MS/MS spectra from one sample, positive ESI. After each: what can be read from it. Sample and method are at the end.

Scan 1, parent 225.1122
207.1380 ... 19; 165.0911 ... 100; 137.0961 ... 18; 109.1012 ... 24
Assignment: C12H17O4+; most likely C12H16O4 as [M+H]+. No structure assigned. (p = 0.97). Elutes at 421 s.
Peak assignments: 165.0911 C10H13O2+ (C2H4O2 lost) | 137.0961 C9H13O+ (C3H4O3 lost) | 109.1012 C8H13+
Possible structures for C12H16O4 [M+H]+ (probability): COC(=O)C12CCC(C)(C(=O)C1=O)C2(C)C, p=13% | CC(=O)OC1CC2C(=O)C(=O)C1(C)C2(C)C, p=13% | methyl 5-methyl-2,6-dioxobicyclo[3.3.1]nonane-1-carboxylate, COC(=O)C12CCC(=O)C(C)(CCC1=O)C2, p=12% | C=C(C)C1(C(=O)OC)CCC(=O)C(C)C1=O, p=9% | none of these, p=53%

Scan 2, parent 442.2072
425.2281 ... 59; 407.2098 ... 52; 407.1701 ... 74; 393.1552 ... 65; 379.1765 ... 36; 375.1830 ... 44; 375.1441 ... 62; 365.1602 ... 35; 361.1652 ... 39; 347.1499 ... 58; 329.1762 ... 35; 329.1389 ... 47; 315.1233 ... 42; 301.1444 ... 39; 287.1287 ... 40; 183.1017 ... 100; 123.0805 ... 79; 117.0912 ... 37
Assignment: Ion formula C21H32NO9+; adduct and structure open. (p = 0.97). Elutes at 421 s.
Peak assignments: 407.1701 C21H27O8+ (H2O + NH3 lost) | 393.1552 C20H25O8+ (CH7NO lost) | 375.1441 C20H23O7+ (CH9NO2 lost) | 365.1602 C19H25O7+ (C2H7NO2 lost) | 361.1652 C20H25O6+ (CH7NO3 lost) | 347.1499 C19H23O6+ (C2H9NO3 lost) | 329.1389 C19H21O5+ | 315.1233 C18H19O5+ | 301.1444 C18H21O4+ | 183.1017 C10H15O3+ | 123.0805 C8H11O+ | 117.0912 C6H13O2+

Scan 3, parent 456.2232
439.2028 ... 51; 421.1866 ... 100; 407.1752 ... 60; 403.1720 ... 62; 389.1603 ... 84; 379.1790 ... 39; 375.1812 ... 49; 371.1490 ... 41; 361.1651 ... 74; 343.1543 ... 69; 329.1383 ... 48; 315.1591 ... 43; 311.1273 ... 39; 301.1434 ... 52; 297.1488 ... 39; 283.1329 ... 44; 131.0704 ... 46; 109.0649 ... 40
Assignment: C22H34NO9+; most likely C22H30O9 as [M+NH4]+. No structure assigned. (p = 0.96). Elutes at 424 s.
Peak assignments: 421.1866 C22H29O8+ (H2O + NH3 lost) | 389.1603 C21H25O7+ (CH9NO2 lost) | 375.1812 C21H27O6+ (CH7NO3 lost) | 371.1490 C21H23O6+ (CH11NO3 lost) | 361.1651 C20H25O6+ (C2H9NO3 lost) | 343.1543 C20H23O5+ | 329.1383 C19H21O5+ | 315.1591 C19H23O4+ | 311.1273 C19H19O4+ | 297.1488 C19H21O3+ | 131.0704 C6H11O3+ | 109.0649 C7H9O+

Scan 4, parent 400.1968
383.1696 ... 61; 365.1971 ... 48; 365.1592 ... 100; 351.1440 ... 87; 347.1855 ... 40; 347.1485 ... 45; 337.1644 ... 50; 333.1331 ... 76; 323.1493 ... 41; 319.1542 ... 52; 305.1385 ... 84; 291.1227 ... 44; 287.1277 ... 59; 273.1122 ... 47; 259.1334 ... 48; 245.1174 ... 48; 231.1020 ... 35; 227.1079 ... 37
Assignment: C19H30NO8+; most likely C19H26O8 as [M+NH4]+. No structure assigned. (p = 0.98). Elutes at 425 s.
Peak assignments: 383.1696 C19H27O8+ (NH3 lost) | 365.1592 C19H25O7+ (H2O + NH3 lost) | 351.1440 C18H23O7+ (CH7NO lost) | 347.1485 C19H23O6+ (2 H2O + NH3 lost) | 337.1644 C18H25O6+ (CH5NO2 lost) | 333.1331 C18H21O6+ (CH9NO2 lost) | 323.1493 C17H23O6+ (C2H7NO2 lost) | 319.1542 C18H23O5+ (CH7NO3 lost) | 305.1385 C17H21O5+ (C2H9NO3 lost) | 291.1227 C16H19O5+ | 287.1277 C17H19O4+ | 273.1122 C16H17O4+ | 259.1334 C16H19O3+

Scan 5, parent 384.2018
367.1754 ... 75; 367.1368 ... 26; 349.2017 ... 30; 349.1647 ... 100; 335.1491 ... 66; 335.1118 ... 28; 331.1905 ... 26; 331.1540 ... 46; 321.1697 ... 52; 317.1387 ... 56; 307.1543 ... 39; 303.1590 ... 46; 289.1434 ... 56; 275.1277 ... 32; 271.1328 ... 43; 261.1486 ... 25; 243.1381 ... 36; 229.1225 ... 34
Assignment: C19H30NO7+; most likely C19H26O7 as [M+NH4]+. No structure assigned. (p = 0.96). Elutes at 425 s.
Peak assignments: 367.1754 C19H27O7+ (NH3 lost) | 349.1647 C19H25O6+ (H2O + NH3 lost) | 335.1491 C18H23O6+ (CH7NO lost) | 331.1540 C19H23O5+ (2 H2O + NH3 lost) | 321.1697 C18H25O5+ (CH5NO2 lost) | 317.1387 C18H21O5+ (CH9NO2 lost) | 307.1543 C17H23O5+ (C2H7NO2 lost) | 303.1590 C18H23O4+ (CH7NO3 lost) | 289.1434 C17H21O4+ (C2H9NO3 lost) | 275.1277 C16H19O4+ | 271.1328 C17H19O3+ | 261.1486 C16H21O3+ | 243.1381 C16H19O2+

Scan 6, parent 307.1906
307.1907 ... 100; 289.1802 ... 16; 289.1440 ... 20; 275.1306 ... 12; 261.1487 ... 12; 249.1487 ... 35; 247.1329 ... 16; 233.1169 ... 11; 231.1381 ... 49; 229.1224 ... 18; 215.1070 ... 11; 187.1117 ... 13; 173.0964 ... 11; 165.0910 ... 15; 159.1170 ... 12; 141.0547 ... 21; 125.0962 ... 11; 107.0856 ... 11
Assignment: Ion formula C18H27O4+; adduct and structure open. (p = 1.00). Elutes at 427 s.
Peak assignments: 307.1907 precursor | 289.1802 C18H25O3+ (H2O lost) | 261.1487 C16H21O3+ (C2H6O lost) | 249.1487 C15H21O3+ (C3H6O lost) | 247.1329 C15H19O3+ (C3H8O lost) | 233.1169 C14H17O3+ (C4H10O lost) | 231.1381 C15H19O2+ (C3H8O2 lost) | 229.1224 C15H17O2+ (C3H10O2 lost) | 187.1117 C13H15O+ | 173.0964 C12H13O+ | 165.0910 C10H13O2+ | 159.1170 C12H15+ | 141.0547 C7H9O3+ | 125.0962 C8H13O+ | 107.0856 C8H11+

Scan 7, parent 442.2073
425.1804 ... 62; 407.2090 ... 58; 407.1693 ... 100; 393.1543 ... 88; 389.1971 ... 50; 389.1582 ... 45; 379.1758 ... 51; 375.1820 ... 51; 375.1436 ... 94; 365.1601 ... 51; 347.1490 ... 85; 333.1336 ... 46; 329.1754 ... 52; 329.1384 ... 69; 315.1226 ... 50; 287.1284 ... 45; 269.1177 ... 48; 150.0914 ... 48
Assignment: Ion formula C21H32NO9+; adduct and structure open. (p = 1.00). Elutes at 430 s.
Peak assignments: 425.1804 C21H29O9+ (NH3 lost) | 407.1693 C21H27O8+ (H2O + NH3 lost) | 393.1543 C20H25O8+ (CH7NO lost) | 379.1758 C20H27O7+ (CH5NO2 lost) | 375.1436 C20H23O7+ (CH9NO2 lost) | 365.1601 C19H25O7+ (C2H7NO2 lost) | 347.1490 C19H23O6+ (C2H9NO3 lost) | 333.1336 C18H21O6+ | 329.1754 C20H25O4+ | 329.1384 C19H21O5+ | 315.1226 C18H19O5+ | 150.0914 C9H12NO+

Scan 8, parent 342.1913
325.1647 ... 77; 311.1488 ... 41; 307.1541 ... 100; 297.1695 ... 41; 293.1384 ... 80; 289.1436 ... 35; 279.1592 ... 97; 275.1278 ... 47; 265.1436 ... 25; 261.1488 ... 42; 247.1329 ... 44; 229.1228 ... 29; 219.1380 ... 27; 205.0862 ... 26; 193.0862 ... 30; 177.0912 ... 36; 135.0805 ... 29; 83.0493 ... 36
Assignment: C17H28NO6+; most likely C17H24O6 as [M+NH4]+. No structure assigned. (p = 0.96). Elutes at 431 s.
Peak assignments: 325.1647 C17H25O6+ (NH3 lost) | 311.1488 C16H23O6+ (CH5N lost) | 307.1541 C17H23O5+ (H2O + NH3 lost) | 297.1695 C16H25O5+ (CH3NO lost) | 293.1384 C16H21O5+ (CH7NO lost) | 289.1436 C17H21O4+ (2 H2O + NH3 lost) | 279.1592 C16H23O4+ (CH5NO2 lost) | 275.1278 C16H19O4+ (CH9NO2 lost) | 265.1436 C15H21O4+ (C2H7NO2 lost) | 261.1488 C16H21O3+ (CH7NO3 lost) | 247.1329 C15H19O3+ (C2H9NO3 lost) | 229.1228 C15H17O2+ | 219.1380 C14H19O2+ | 193.0862 C11H13O3+ | 177.0912 C11H13O2+ | 135.0805 C9H11O+ | 83.0493 C5H7O+

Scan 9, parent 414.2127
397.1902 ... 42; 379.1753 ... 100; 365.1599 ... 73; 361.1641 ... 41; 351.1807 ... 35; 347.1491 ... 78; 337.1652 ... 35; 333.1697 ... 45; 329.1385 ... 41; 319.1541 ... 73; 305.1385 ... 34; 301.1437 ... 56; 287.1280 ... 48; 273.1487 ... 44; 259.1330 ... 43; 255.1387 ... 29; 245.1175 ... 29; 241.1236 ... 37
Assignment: C20H32NO8+; most likely C20H28O8 as [M+NH4]+. No structure assigned. (p = 0.98). Elutes at 432 s.
Peak assignments: 379.1753 C20H27O7+ (H2O + NH3 lost) | 365.1599 C19H25O7+ (CH7NO lost) | 361.1641 C20H25O6+ (2 H2O + NH3 lost) | 351.1807 C19H27O6+ (CH5NO2 lost) | 347.1491 C19H23O6+ (CH9NO2 lost) | 337.1652 C18H25O6+ (C2H7NO2 lost) | 333.1697 C19H25O5+ (CH7NO3 lost) | 329.1385 C19H21O5+ (CH11NO3 lost) | 319.1541 C18H23O5+ (C2H9NO3 lost) | 305.1385 C17H21O5+ | 301.1437 C18H21O4+ | 287.1280 C17H19O4+ | 273.1487 C17H21O3+ | 255.1387 C17H19O2+

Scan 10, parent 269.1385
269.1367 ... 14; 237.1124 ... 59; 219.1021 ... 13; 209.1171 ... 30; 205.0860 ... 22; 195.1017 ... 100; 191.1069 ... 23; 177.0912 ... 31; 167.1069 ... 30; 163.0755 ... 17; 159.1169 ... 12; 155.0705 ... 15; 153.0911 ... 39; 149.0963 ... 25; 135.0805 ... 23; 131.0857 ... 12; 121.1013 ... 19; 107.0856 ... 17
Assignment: C14H21O5+; most likely C14H20O5 as [M+H]+. No structure assigned. (p = 0.83). Elutes at 433 s.
Peak assignments: 269.1367 precursor | 237.1124 C13H17O4+ (CH4O lost) | 219.1021 C13H15O3+ (CH6O2 lost) | 209.1171 C12H17O3+ (C2H4O2 lost) | 205.0860 C12H13O3+ (C2H8O2 lost) | 195.1017 C11H15O3+ (C3H6O2 lost) | 191.1069 C12H15O2+ (C2H6O3 lost) | 177.0912 C11H13O2+ (C3H8O3 lost) | 167.1069 C10H15O2+ | 163.0755 C10H11O2+ | 159.1169 C12H15+ | 155.0705 C8H11O3+ | 153.0911 C9H13O2+ | 149.0963 C10H13O+ | 135.0805 C9H11O+ | 131.0857 C10H11+ | 121.1013 C9H13+ | 107.0856 C8H11+
Possible structures for C14H20O5 [M+H]+ (probability): COC(=O)CC=CCC1C(=O)CCC1CC(=O)OC, p=30% | COC(=O)CCc1oc(CCC(=O)OC)c(C)c1C, p=7% | COC(=O)CC1C2(C)CCCC1(C(=O)OC)CC2=O, p=5% | CCCc1oc(CCC(=O)OC)c(C(=O)OC)c1C, p=5% | C=C1CCC(CC(=O)OC)C(C(C)=O)(C(=O)OC)C1, p=3% | none of these, p=50%

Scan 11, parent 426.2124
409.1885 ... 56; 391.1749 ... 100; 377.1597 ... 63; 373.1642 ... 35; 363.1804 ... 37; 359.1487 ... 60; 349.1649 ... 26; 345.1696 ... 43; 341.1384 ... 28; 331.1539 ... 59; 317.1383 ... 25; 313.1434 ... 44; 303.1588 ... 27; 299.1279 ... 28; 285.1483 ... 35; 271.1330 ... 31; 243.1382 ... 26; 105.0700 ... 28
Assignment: C21H32NO8+; most likely C21H28O8 as [M+NH4]+. No structure assigned. (p = 0.95). Elutes at 433 s.
Peak assignments: 391.1749 C21H27O7+ (H2O + NH3 lost) | 377.1597 C20H25O7+ (CH7NO lost) | 373.1642 C21H25O6+ (2 H2O + NH3 lost) | 363.1804 C20H27O6+ (CH5NO2 lost) | 359.1487 C20H23O6+ (CH9NO2 lost) | 349.1649 C19H25O6+ (C2H7NO2 lost) | 345.1696 C20H25O5+ (CH7NO3 lost) | 341.1384 C20H21O5+ (CH11NO3 lost) | 331.1539 C19H23O5+ (C2H9NO3 lost) | 317.1383 C18H21O5+ | 313.1434 C19H21O4+ | 303.1588 C18H23O4+ | 299.1279 C18H19O4+ | 285.1483 C18H21O3+ | 243.1382 C16H19O2+ | 105.0700 C8H9+

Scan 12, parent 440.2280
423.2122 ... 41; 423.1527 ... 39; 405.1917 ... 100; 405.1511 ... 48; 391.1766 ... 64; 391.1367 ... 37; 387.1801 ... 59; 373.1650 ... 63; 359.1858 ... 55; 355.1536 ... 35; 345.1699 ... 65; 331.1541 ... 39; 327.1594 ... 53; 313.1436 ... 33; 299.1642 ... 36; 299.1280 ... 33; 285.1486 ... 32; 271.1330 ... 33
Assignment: C22H34NO8+; most likely C22H30O8 as [M+NH4]+. No structure assigned. (p = 0.96). Elutes at 435 s.
Peak assignments: 405.1917 C22H29O7+ (H2O + NH3 lost) | 387.1801 C22H27O6+ (2 H2O + NH3 lost) | 373.1650 C21H25O6+ (CH9NO2 lost) | 359.1858 C21H27O5+ (CH7NO3 lost) | 355.1536 C21H23O5+ (CH11NO3 lost) | 345.1699 C20H25O5+ (C2H9NO3 lost) | 331.1541 C19H23O5+ | 327.1594 C20H23O4+ | 313.1436 C19H21O4+ | 299.1642 C19H23O3+

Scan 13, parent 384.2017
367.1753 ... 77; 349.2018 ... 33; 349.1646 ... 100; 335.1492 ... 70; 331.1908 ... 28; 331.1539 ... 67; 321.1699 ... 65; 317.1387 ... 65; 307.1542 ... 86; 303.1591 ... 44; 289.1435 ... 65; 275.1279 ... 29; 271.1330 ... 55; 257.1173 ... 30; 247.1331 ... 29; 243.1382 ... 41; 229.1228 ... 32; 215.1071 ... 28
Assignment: C19H30NO7+; most likely C19H26O7 as [M+NH4]+. No structure assigned. (p = 0.97). Elutes at 436 s.
Peak assignments: 367.1753 C19H27O7+ (NH3 lost) | 349.1646 C19H25O6+ (H2O + NH3 lost) | 335.1492 C18H23O6+ (CH7NO lost) | 331.1539 C19H23O5+ (2 H2O + NH3 lost) | 321.1699 C18H25O5+ (CH5NO2 lost) | 317.1387 C18H21O5+ (CH9NO2 lost) | 307.1542 C17H23O5+ (C2H7NO2 lost) | 303.1591 C18H23O4+ (CH7NO3 lost) | 289.1435 C17H21O4+ (C2H9NO3 lost) | 275.1279 C16H19O4+ | 271.1330 C17H19O3+ | 257.1173 C16H17O3+ | 247.1331 C15H19O3+ | 243.1382 C16H19O2+

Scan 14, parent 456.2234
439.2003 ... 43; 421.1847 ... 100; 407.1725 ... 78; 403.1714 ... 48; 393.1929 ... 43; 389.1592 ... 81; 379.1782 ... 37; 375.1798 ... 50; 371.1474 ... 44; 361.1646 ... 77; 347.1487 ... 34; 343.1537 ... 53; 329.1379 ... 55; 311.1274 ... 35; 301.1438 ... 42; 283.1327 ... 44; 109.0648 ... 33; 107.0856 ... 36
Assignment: C22H34NO9+; most likely C22H30O9 as [M+NH4]+. No structure assigned. (p = 0.97). Elutes at 436 s.
Peak assignments: 421.1847 C22H29O8+ (H2O + NH3 lost) | 389.1592 C21H25O7+ (CH9NO2 lost) | 375.1798 C21H27O6+ (CH7NO3 lost) | 361.1646 C20H25O6+ (C2H9NO3 lost) | 347.1487 C19H23O6+ | 343.1537 C20H23O5+ | 329.1379 C19H21O5+ | 311.1274 C19H19O4+ | 109.0648 C7H9O+ | 107.0856 C8H11+

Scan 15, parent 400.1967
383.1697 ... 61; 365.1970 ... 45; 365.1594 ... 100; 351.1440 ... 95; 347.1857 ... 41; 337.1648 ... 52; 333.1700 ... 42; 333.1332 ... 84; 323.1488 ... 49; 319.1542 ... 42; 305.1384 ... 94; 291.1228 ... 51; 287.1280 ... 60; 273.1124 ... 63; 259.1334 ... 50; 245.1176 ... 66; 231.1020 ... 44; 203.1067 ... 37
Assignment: C19H30NO8+; most likely C19H26O8 as [M+NH4]+. No structure assigned. (p = 0.97). Elutes at 439 s.
Peak assignments: 383.1697 C19H27O8+ (NH3 lost) | 365.1594 C19H25O7+ (H2O + NH3 lost) | 351.1440 C18H23O7+ (CH7NO lost) | 337.1648 C18H25O6+ (CH5NO2 lost) | 333.1332 C18H21O6+ (CH9NO2 lost) | 323.1488 C17H23O6+ (C2H7NO2 lost) | 319.1542 C18H23O5+ (CH7NO3 lost) | 305.1384 C17H21O5+ (C2H9NO3 lost) | 291.1228 C16H19O5+ | 287.1280 C17H19O4+ | 273.1124 C16H17O4+ | 259.1334 C16H19O3+ | 203.1067 C13H15O2+

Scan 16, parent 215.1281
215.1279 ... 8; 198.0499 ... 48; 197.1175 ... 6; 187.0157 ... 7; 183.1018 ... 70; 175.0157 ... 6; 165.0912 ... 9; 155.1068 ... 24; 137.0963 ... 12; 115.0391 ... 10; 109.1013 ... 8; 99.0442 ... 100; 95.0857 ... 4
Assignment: C11H19O4+; most likely C11H18O4 as [M+H]+. No structure assigned. Class: Keto acids and derivatives. (p = 0.95). Elutes at 440 s.
Peak assignments: 215.1279 precursor | 197.1175 C11H17O3+ (H2O lost) | 183.1018 C10H15O3+ (CH4O lost) | 165.0912 C10H13O2+ (CH6O2 lost) | 155.1068 C9H15O2+ (C2H4O2 lost) | 137.0963 C9H13O+ (C2H6O3 lost) | 115.0391 C5H7O3+ | 109.1013 C8H13+ | 99.0442 C5H7O2+ | 95.0857 C7H11+
Possible structures for C11H18O4 [M+H]+ (probability): methyl 4,6-dioxodecanoate, CCCCC(=O)CC(=O)CCC(=O)OC, p=18% | methyl 6,9-dioxodecanoate, COC(=O)CCCCC(=O)CCC(C)=O, p=3% | none of these, p=79%

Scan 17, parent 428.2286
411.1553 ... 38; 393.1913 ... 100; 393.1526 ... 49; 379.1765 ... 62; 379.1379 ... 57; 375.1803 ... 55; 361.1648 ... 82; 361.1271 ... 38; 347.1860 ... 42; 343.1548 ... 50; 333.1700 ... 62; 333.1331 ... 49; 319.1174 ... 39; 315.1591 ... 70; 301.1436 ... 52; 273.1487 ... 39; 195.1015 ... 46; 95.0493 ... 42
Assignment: C21H34NO8+; most likely C21H30O8 as [M+NH4]+. No structure assigned. (p = 0.94). Elutes at 441 s.
Peak assignments: 393.1913 C21H29O7+ (H2O + NH3 lost) | 379.1765 C20H27O7+ (CH7NO lost) | 375.1803 C21H27O6+ (2 H2O + NH3 lost) | 361.1648 C20H25O6+ (CH9NO2 lost) | 347.1860 C20H27O5+ (CH7NO3 lost) | 343.1548 C20H23O5+ (CH11NO3 lost) | 333.1700 C19H25O5+ (C2H9NO3 lost) | 333.1331 C18H21O6+ (C3H13NO2 lost) | 315.1591 C19H23O4+ | 301.1436 C18H21O4+ | 195.1015 C11H15O3+ | 95.0493 C6H7O+

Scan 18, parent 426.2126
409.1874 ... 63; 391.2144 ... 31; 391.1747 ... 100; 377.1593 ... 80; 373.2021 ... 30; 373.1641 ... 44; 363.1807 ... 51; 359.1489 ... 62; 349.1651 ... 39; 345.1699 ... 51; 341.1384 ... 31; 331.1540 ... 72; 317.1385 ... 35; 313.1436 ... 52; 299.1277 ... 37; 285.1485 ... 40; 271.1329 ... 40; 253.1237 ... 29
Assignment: C21H32NO8+; most likely C21H28O8 as [M+NH4]+. No structure assigned. (p = 0.93). Elutes at 442 s.
Peak assignments: 391.1747 C21H27O7+ (H2O + NH3 lost) | 377.1593 C20H25O7+ (CH7NO lost) | 373.1641 C21H25O6+ (2 H2O + NH3 lost) | 363.1807 C20H27O6+ (CH5NO2 lost) | 359.1489 C20H23O6+ (CH9NO2 lost) | 349.1651 C19H25O6+ (C2H7NO2 lost) | 345.1699 C20H25O5+ (CH7NO3 lost) | 341.1384 C20H21O5+ (CH11NO3 lost) | 331.1540 C19H23O5+ (C2H9NO3 lost) | 317.1385 C18H21O5+ | 313.1436 C19H21O4+ | 299.1277 C18H19O4+ | 285.1485 C18H21O3+

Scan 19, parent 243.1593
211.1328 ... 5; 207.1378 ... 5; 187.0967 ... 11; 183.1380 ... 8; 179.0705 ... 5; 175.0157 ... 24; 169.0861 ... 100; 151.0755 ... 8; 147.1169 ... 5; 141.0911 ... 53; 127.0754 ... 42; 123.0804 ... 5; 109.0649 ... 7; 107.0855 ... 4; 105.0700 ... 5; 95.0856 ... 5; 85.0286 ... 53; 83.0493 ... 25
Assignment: C13H23O4+; most likely C13H22O4 as [M+H]+. No structure assigned. (p = 0.97). Elutes at 442 s.
Peak assignments: 211.1328 C12H19O3+ (CH4O lost) | 207.1378 C13H19O2+ (2 H2O lost) | 187.0967 C9H15O4+ (C4H8 lost) | 183.1380 C11H19O2+ (C2H4O2 lost) | 169.0861 C9H13O3+ (C4H10O lost) | 147.1169 C11H15+ (C2H8O4 lost) | 141.0911 C8H13O2+ | 127.0754 C7H11O2+ | 123.0804 C8H11O+ | 109.0649 C7H9O+ | 107.0855 C8H11+ | 105.0700 C8H9+ | 95.0856 C7H11+ | 85.0286 C4H5O2+ | 83.0493 C5H7O+

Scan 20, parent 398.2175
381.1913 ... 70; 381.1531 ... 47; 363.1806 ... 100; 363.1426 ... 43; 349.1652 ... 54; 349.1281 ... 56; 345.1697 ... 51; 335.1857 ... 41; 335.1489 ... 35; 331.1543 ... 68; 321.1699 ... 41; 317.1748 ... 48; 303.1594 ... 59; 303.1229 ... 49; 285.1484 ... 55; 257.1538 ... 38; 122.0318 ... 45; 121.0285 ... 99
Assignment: C20H32NO7+; most likely C20H28O7 as [M+NH4]+. No structure assigned. (p = 0.97). Elutes at 443 s.
Peak assignments: 381.1913 C20H29O7+ (NH3 lost) | 363.1806 C20H27O6+ (H2O + NH3 lost) | 349.1652 C19H25O6+ (CH7NO lost) | 345.1697 C20H25O5+ (2 H2O + NH3 lost) | 335.1857 C19H27O5+ (CH5NO2 lost) | 335.1489 C18H23O6+ (C2H9NO lost) | 331.1543 C19H23O5+ (CH9NO2 lost) | 321.1699 C18H25O5+ (C2H7NO2 lost) | 317.1748 C19H25O4+ (CH7NO3 lost) | 303.1594 C18H23O4+ (C2H9NO3 lost) | 303.1229 C17H19O5+ (C3H13NO2 lost) | 285.1484 C18H21O3+ | 257.1538 C17H21O2+ | 121.0285 C7H5O2+

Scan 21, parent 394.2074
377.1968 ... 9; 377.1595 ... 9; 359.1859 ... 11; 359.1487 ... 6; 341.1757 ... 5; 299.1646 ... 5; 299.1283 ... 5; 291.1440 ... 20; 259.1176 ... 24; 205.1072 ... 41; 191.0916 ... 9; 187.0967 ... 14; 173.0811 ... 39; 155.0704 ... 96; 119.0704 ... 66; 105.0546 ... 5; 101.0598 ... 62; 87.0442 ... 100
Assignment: C17H32NO9+; most likely C17H28O9 as [M+NH4]+. No structure assigned. Class: Carboxylic acids and derivatives. (p = 1.00). Elutes at 443 s.
Peak assignments: 291.1440 C13H23O7+ | 259.1176 C12H19O6+ | 205.1072 C9H17O5+ | 191.0916 C8H15O5+ | 187.0967 C9H15O4+ | 173.0811 C8H13O4+ | 155.0704 C8H11O3+ | 119.0704 C5H11O3+ | 105.0546 C4H9O3+ | 101.0598 C5H9O2+ | 87.0442 C4H7O2+

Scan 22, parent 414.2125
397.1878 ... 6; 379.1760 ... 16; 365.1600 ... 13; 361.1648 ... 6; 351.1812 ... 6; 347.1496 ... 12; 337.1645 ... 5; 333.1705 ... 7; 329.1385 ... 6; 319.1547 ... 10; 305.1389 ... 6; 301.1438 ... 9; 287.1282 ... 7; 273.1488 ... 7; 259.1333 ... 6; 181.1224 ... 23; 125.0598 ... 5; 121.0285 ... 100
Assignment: C20H32NO8+; most likely C20H28O8 as [M+NH4]+. No structure assigned. (p = 0.95). Elutes at 443 s.
Peak assignments: 379.1760 C20H27O7+ (H2O + NH3 lost) | 365.1600 C19H25O7+ (CH7NO lost) | 361.1648 C20H25O6+ (2 H2O + NH3 lost) | 351.1812 C19H27O6+ (CH5NO2 lost) | 347.1496 C19H23O6+ (CH9NO2 lost) | 337.1645 C18H25O6+ (C2H7NO2 lost) | 333.1705 C19H25O5+ (CH7NO3 lost) | 329.1385 C19H21O5+ (CH11NO3 lost) | 319.1547 C18H23O5+ (C2H9NO3 lost) | 305.1389 C17H21O5+ | 301.1438 C18H21O4+ | 287.1282 C17H19O4+ | 273.1488 C17H21O3+ | 181.1224 C11H17O2+ | 125.0598 C7H9O2+ | 121.0285 C7H5O2+

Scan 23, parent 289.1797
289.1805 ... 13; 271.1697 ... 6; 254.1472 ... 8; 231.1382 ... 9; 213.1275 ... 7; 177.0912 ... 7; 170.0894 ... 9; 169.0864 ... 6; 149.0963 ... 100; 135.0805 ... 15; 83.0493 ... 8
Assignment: Ion formula C18H25O3+; adduct and structure open. (p = 1.00). Elutes at 445 s.
Peak assignments: 289.1805 precursor | 271.1697 C18H23O2+ (H2O lost) | 231.1382 C15H19O2+ (C3H6O lost) | 213.1275 C15H17O+ (C3H8O2 lost) | 177.0912 C11H13O2+ | 169.0864 C9H13O3+ | 149.0963 C10H13O+ | 135.0805 C9H11O+ | 83.0493 C5H7O+

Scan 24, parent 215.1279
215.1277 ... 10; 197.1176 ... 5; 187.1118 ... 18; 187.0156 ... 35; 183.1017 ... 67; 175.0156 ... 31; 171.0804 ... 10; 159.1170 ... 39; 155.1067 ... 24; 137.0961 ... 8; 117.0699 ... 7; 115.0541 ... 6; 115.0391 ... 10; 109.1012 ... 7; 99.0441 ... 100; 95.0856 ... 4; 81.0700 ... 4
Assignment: C11H19O4+; most likely C11H18O4 as [M+H]+. No structure assigned. Class: Keto acids and derivatives. (p = 0.92). Elutes at 446 s.
Peak assignments: 215.1277 precursor | 197.1176 C11H17O3+ (H2O lost) | 183.1017 C10H15O3+ (CH4O lost) | 155.1067 C9H15O2+ (C2H4O2 lost) | 137.0961 C9H13O+ (C2H6O3 lost) | 117.0699 C9H9+ (C2H10O4 lost) | 115.0541 C9H7+ | 115.0391 C5H7O3+ | 109.1012 C8H13+ | 99.0441 C5H7O2+ | 95.0856 C7H11+ | 81.0700 C6H9+
Possible structures for C11H18O4 [M+H]+ (probability): methyl 4,6-dioxodecanoate, CCCCC(=O)CC(=O)CCC(=O)OC, p=18% | methyl 6,9-dioxodecanoate, COC(=O)CCCCC(=O)CCC(C)=O, p=3% | none of these, p=79%

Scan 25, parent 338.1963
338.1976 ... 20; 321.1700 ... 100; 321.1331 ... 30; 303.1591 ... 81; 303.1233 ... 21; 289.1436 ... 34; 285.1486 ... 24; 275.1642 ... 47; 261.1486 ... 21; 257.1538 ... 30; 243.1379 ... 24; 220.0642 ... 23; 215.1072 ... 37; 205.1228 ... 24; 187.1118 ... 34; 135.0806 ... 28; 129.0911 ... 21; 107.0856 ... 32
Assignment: Ion formula C18H28NO5+; adduct and structure open. (p = 1.00). Elutes at 447 s.
Peak assignments: 338.1976 precursor | 321.1700 C18H25O5+ (NH3 lost) | 303.1591 C18H23O4+ (H2O + NH3 lost) | 289.1436 C17H21O4+ (CH7NO lost) | 285.1486 C18H21O3+ (2 H2O + NH3 lost) | 275.1642 C17H23O3+ (CH5NO2 lost) | 261.1486 C16H21O3+ (C2H7NO2 lost) | 257.1538 C17H21O2+ (CH7NO3 lost) | 243.1379 C16H19O2+ (C2H9NO3 lost) | 205.1228 C13H17O2+ | 187.1118 C13H15O+ | 135.0806 C9H11O+ | 129.0911 C7H13O2+ | 107.0856 C8H11+

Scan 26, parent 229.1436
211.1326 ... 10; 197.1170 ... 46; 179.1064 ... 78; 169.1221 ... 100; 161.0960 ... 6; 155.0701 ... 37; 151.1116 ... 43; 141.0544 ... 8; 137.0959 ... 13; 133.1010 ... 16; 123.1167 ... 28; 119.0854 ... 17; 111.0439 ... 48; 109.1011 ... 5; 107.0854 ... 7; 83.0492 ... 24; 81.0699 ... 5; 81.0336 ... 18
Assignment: C12H21O4+; most likely C12H20O4 as [M+H]+. No structure assigned. (p = 0.95). Elutes at 448 s.
Peak assignments: 211.1326 C12H19O3+ (H2O lost) | 197.1170 C11H17O3+ (CH4O lost) | 179.1064 C11H15O2+ (CH6O2 lost) | 169.1221 C10H17O2+ (C2H4O2 lost) | 161.0960 C11H13O+ (CH8O3 lost) | 155.0701 C8H11O3+ (C4H10O lost) | 151.1116 C10H15O+ (C2H6O3 lost) | 141.0544 C7H9O3+ (C5H12O lost) | 137.0959 C9H13O+ (C3H8O3 lost) | 133.1010 C10H13+ (C2H8O4 lost) | 123.1167 C9H15+ | 119.0854 C9H11+ | 111.0439 C6H7O2+ | 109.1011 C8H13+ | 107.0854 C8H11+ | 83.0492 C5H7O+ | 81.0699 C6H9+ | 81.0336 C5H5O+

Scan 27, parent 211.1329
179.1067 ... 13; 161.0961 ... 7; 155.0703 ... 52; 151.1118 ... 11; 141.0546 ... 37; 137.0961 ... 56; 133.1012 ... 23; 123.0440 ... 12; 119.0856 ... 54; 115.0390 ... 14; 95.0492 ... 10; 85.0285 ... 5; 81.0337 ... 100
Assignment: Ion formula C12H19O3+; adduct and structure open. (p = 1.00). Elutes at 448 s.
Peak assignments: 179.1067 C11H15O2+ (CH4O lost) | 161.0961 C11H13O+ (CH6O2 lost) | 155.0703 C8H11O3+ (C4H8 lost) | 151.1118 C10H15O+ (C2H4O2 lost) | 141.0546 C7H9O3+ (C5H10 lost) | 137.0961 C9H13O+ (C3H6O2 lost) | 133.1012 C10H13+ (C2H6O3 lost) | 123.0440 C7H7O2+ (C5H12O lost) | 119.0856 C9H11+ (C3H8O3 lost) | 115.0390 C5H7O3+ (C7H12 lost) | 95.0492 C6H7O+ | 85.0285 C4H5O2+ | 81.0337 C5H5O+

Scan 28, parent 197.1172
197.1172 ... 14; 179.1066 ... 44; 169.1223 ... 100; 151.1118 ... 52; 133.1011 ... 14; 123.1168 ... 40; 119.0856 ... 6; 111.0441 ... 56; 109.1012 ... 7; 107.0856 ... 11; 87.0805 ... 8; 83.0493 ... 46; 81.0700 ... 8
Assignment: Ion formula C11H17O3+; adduct and structure open. (p = 0.99). Elutes at 448 s.
Peak assignments: 197.1172 precursor | 179.1066 C11H15O2+ (H2O lost) | 169.1223 C10H17O2+ (CO lost) | 151.1118 C10H15O+ (CH2O2 lost) | 133.1011 C10H13+ (CH2O2 + H2O lost) | 123.1168 C9H15+ (C2H2O3 lost) | 119.0856 C9H11+ (C2H6O3 lost) | 111.0441 C6H7O2+ (C5H10O lost) | 109.1012 C8H13+ (C3H4O3 lost) | 107.0856 C8H11+ (C3H6O3 lost) | 87.0805 C5H11O+ | 83.0493 C5H7O+ | 81.0700 C6H9+

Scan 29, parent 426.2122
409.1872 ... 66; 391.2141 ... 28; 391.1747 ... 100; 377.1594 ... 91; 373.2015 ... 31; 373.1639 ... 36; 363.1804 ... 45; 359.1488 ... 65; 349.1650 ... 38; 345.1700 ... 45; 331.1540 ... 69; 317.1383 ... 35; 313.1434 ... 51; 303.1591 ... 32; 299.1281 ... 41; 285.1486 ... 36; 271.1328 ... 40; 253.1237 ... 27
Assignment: C21H32NO8+; most likely C21H28O8 as [M+NH4]+. No structure assigned. (p = 0.94). Elutes at 451 s.
Peak assignments: 409.1872 C21H29O8+ (NH3 lost) | 391.1747 C21H27O7+ (H2O + NH3 lost) | 377.1594 C20H25O7+ (CH7NO lost) | 373.1639 C21H25O6+ (2 H2O + NH3 lost) | 363.1804 C20H27O6+ (CH5NO2 lost) | 359.1488 C20H23O6+ (CH9NO2 lost) | 349.1650 C19H25O6+ (C2H7NO2 lost) | 345.1700 C20H25O5+ (CH7NO3 lost) | 331.1540 C19H23O5+ (C2H9NO3 lost) | 317.1383 C18H21O5+ | 313.1434 C19H21O4+ | 303.1591 C18H23O4+ | 299.1281 C18H19O4+ | 285.1486 C18H21O3+

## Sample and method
Source given for the study: Ocean Environmental Samples
Mass spectrometer: Q Exactive
Study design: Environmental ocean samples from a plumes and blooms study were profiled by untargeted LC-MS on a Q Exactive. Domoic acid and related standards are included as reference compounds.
Run details: method: Q Exactive LC-MS
Data set: 220420 PlumesBlooms EnvMetabOrbi
